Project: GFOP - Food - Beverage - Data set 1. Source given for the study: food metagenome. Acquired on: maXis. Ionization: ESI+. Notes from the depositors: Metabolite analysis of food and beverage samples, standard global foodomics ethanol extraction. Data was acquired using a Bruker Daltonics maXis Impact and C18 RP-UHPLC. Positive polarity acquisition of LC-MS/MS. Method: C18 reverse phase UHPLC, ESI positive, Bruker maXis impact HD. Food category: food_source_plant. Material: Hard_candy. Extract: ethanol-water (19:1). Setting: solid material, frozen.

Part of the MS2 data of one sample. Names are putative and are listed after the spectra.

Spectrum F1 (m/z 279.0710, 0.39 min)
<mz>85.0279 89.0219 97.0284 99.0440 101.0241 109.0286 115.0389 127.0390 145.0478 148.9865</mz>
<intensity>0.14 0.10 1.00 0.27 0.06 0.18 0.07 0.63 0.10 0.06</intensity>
<assignment>"C4H5O2+" "" "C5H5O2+" "C5H7O2+" "" "C6H5O2+" "C5H7O3+" "C6H7O3+" "" ""</assignment>
Spectrum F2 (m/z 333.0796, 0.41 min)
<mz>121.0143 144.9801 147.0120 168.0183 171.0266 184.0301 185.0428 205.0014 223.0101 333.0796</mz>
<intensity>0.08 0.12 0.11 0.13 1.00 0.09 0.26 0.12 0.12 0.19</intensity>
<assignment>"" "" "" "" "C5H8NaO5+" "" "C8H9O5+" "" "" "C11H18NaO10+ (precursor)"</assignment>
Spectrum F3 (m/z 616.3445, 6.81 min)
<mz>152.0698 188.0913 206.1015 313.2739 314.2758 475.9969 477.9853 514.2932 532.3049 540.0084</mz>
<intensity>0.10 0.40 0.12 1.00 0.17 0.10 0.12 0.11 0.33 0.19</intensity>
<assignment>"C8H10NO2+" "C8H14NO4+" "C8H16NO5+" "C19H37O3+" "" "" "" "C26H45NO7P+" "" ""</assignment>
Spectrum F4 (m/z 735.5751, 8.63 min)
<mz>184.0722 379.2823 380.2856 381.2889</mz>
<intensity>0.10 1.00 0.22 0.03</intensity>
<assignment>"C9H12O4+•" "" "" ""</assignment>
Spectrum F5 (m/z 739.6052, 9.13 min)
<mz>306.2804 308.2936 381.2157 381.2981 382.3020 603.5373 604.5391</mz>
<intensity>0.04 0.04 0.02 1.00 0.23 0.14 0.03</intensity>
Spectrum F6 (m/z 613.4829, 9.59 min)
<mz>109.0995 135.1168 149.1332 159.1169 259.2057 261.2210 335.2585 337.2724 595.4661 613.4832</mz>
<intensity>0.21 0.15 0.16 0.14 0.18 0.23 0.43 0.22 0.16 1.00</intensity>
<assignment>"" "C10H15+" "" "C12H15+" "C18H27O+" "C18H29O+" "C21H35O3+" "C21H37O3+" "" "C39H65O5+ (precursor)"</assignment>

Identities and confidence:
F1 (279.0710): Composition C10H15O9+; not identified further. Estimated probability 0.99.
F2 (333.0796): C11H18NaO10+; most likely C11H18O10 as [M+Na]+. No structure assigned. Estimated probability 0.93.
F3 (616.3445): C27H55NO12P+; most likely C27H54NO12P as [M+H]+. No structure assigned. Class: Glycerophospholipids.
Structure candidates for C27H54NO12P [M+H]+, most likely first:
  41% CCCCCCCCCCCCCCCC(=O)OCC(O)COP(=O)(O)OCCNCC1(O)OCC(O)C(O)C1O
  13% CCCCCCCCCCCCCCCC(=O)OC(CO)COP(=O)(O)OCCNCC1(O)OCC(O)C(O)C1O
  46% not listed
F4 (735.5751): Composition C42H80NaO8+; not identified further. Class: Glycerolipids. Estimated probability 0.95.
F5 (739.6052): Composition C42H84NaO8+; not identified further.
F6 (613.4829): C39H65O5+; most likely C39H64O5 as [M+H]+. No structure assigned. Estimated probability 0.94.
